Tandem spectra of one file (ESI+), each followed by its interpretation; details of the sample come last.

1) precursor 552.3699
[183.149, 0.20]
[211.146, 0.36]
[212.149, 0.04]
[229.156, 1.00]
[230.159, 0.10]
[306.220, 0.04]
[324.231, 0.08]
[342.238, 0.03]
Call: Likely formula C28H49N5O6 ([M+H]+, ion C28H50N5O6+). Likely class: Carboxylic acids and derivatives. Retention 3.9 min.
Annotated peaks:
- 183.149 = C10H19N2O+
- 211.146 = C11H19N2O2+
- 229.156 = C11H21N2O3+
- 306.220 = C17H28N3O2+
- 324.231 = C17H30N3O3+
Candidates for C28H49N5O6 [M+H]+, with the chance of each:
- 15% CCC(C)C(N)C(=O)N1CCCC1C(=O)NC(C(=O)N1CCCC1C(=O)NC(C(=O)O)C(C)CC)C(C)CC (in silico)
- 7% CC(C)CC(N)C(=O)N1CCCC1C(=O)NC(CC(C)C)C(=O)N1CCCC1C(=O)NC(CC(C)C)C(=O)O
- 78% other

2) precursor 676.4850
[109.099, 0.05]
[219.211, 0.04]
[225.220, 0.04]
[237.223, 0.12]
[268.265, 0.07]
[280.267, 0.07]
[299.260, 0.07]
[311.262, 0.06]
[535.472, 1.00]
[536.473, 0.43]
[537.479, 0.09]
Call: Likely formula C36H70NO8P ([M+H]+, ion C36H71NO8P+). Likely class: Glycerophospholipids. Retention 7.2 min.
Annotated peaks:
- 219.211 = C16H27+
- 237.223 = C16H29O+
- 268.265 = C17H34NO+
- 280.267 = C18H34NO+
- 299.260 = C18H35O3+
- 311.262 = C19H35O3+
- 535.472 = C34H63O4+

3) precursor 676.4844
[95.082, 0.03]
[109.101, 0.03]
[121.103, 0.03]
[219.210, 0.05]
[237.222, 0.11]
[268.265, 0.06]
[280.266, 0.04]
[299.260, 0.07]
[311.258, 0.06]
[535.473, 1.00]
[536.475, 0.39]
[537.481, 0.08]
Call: The ion is C36H71NO8P+. Likely class: Glycerophospholipids. Retention 7.8 min.
Annotated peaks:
- 219.210 = C16H27+
- 237.222 = C16H29O+
- 268.265 = C17H34NO+
- 280.266 = C18H34NO+
- 299.260 = C18H35O3+
- 311.258 = C19H35O3+
- 535.473 = C34H63O4+

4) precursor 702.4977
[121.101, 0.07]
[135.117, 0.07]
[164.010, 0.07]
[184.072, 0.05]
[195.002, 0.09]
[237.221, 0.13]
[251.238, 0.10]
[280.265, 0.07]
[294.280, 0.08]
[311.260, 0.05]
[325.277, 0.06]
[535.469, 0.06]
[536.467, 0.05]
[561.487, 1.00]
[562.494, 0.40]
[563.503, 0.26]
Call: Likely formula C38H72NO8P ([M+H]+, ion C38H73NO8P+). Likely class: Glycerophospholipids. Retention 8.9 min.
Annotated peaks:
- 121.101 = C9H13+
- 135.117 = C10H15+
- 164.010 = C4H7NO4P+
- 237.221 = C16H29O+
- 251.238 = C17H31O+
- 280.265 = C18H34NO+
- 294.280 = C19H36NO+
- 311.260 = C19H35O3+
- 325.277 = C20H37O3+
- 561.487 = C36H65O4+

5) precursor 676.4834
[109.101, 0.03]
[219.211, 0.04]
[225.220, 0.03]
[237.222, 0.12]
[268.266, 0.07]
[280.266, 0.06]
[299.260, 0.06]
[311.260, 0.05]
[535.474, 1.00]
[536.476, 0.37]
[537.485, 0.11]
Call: The ion is C36H71NO8P+. Retention 9.6 min.
Annotated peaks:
- 237.222 = C16H29O+
- 268.266 = C17H34NO+
- 280.266 = C18H34NO+
- 299.260 = C18H35O3+
- 311.260 = C19H35O3+
- 535.474 = C34H63O4+

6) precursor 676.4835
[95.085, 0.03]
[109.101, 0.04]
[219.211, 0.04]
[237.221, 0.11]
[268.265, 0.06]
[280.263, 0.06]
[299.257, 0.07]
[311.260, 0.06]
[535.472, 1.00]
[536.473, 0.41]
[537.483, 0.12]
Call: Likely formula C36H70NO8P ([M+H]+, ion C36H71NO8P+). Likely class: Glycerophospholipids. Retention 9.7 min.
Annotated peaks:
- 219.211 = C16H27+
- 237.221 = C16H29O+
- 268.265 = C17H34NO+
- 280.263 = C18H34NO+
- 299.257 = C18H35O3+
- 311.260 = C19H35O3+
- 535.472 = C34H63O4+

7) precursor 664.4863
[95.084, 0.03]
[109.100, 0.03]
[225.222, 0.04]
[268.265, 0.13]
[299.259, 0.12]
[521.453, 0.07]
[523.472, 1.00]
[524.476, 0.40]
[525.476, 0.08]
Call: Likely formula C35H70NO8P ([M+H]+, ion C35H71NO8P+). Likely class: Glycerophospholipids. Retention 9.9 min.
Annotated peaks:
- 225.222 = C15H29O+
- 268.265 = C17H34NO+
- 299.259 = C18H35O3+
- 523.472 = C33H63O4+

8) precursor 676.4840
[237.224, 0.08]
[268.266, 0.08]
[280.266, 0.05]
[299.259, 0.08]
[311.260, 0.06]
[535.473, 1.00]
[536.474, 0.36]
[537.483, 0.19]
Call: The ion is C36H71NO8P+. Likely class: Glycerophospholipids. Retention 10.4 min.
Annotated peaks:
- 237.224 = C16H29O+
- 268.266 = C17H34NO+
- 280.266 = C18H34NO+
- 299.259 = C18H35O3+
- 311.260 = C19H35O3+
- 535.473 = C34H63O4+

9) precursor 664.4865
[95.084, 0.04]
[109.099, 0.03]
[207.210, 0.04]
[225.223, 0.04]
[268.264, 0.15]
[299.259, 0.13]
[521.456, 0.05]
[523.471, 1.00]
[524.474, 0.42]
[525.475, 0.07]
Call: [M+H]+ of PE 30:0, C35H70NO8P. Retention 10.6 min.
Annotated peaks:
- 268.264 = C17H34NO+
- 299.259 = C18H35O3+

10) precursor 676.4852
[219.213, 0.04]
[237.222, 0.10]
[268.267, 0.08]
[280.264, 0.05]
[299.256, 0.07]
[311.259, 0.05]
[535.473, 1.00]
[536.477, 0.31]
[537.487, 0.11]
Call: The ion is C36H71NO8P+. Likely class: Glycerophospholipids. Retention 11.0 min.
Annotated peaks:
- 219.213 = C16H27+
- 237.222 = C16H29O+
- 268.267 = C17H34NO+
- 280.264 = C18H34NO+
- 299.256 = C18H35O3+
- 311.259 = C19H35O3+
- 535.473 = C34H63O4+

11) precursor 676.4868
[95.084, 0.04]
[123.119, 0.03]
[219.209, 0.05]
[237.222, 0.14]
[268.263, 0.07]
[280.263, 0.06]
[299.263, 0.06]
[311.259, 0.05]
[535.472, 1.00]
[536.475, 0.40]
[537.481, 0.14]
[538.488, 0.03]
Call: The ion is C36H71NO8P+. Retention 11.1 min.
Annotated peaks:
- 237.222 = C16H29O+
- 268.263 = C17H34NO+
- 280.263 = C18H34NO+
- 311.259 = C19H35O3+
- 535.472 = C34H63O4+

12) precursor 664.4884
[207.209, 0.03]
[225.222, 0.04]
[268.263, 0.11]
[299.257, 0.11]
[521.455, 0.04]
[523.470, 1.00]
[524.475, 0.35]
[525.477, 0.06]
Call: [M+H]+ of PE 30:0, C35H70NO8P. Retention 13.1 min.
Annotated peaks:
- 268.263 = C17H34NO+
- 299.257 = C18H35O3+

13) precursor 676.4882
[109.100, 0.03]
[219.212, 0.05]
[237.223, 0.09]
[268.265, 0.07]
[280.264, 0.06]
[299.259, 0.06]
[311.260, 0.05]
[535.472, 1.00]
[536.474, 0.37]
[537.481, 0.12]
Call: Likely formula C36H70NO8P ([M+H]+, ion C36H71NO8P+). Likely class: Glycerophospholipids. Retention 13.1 min.
Annotated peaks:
- 219.212 = C16H27+
- 237.223 = C16H29O+
- 268.265 = C17H34NO+
- 280.264 = C18H34NO+
- 299.259 = C18H35O3+
- 311.260 = C19H35O3+
- 535.472 = C34H63O4+

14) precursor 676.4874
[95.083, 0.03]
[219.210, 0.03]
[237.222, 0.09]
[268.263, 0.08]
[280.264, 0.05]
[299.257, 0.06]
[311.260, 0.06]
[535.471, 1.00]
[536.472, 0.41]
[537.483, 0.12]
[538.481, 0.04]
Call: Likely formula C36H70NO8P ([M+H]+, ion C36H71NO8P+). Likely class: Glycerophospholipids. Retention 13.2 min.
Annotated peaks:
- 237.222 = C16H29O+
- 268.263 = C17H34NO+
- 280.264 = C18H34NO+
- 299.257 = C18H35O3+
- 311.260 = C19H35O3+

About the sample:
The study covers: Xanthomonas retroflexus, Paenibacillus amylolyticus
MS platform: microTOF LC
Study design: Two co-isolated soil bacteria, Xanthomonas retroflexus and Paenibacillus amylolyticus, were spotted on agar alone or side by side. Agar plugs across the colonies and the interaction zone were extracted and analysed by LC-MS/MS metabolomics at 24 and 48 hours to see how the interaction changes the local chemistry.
This injection: extract: pooled methanol, butanol and ethyl acetate; time: 48 h; medium: 50% tryptic soy agar
Project: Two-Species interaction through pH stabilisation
Tags: Metabolomics, Bacteria
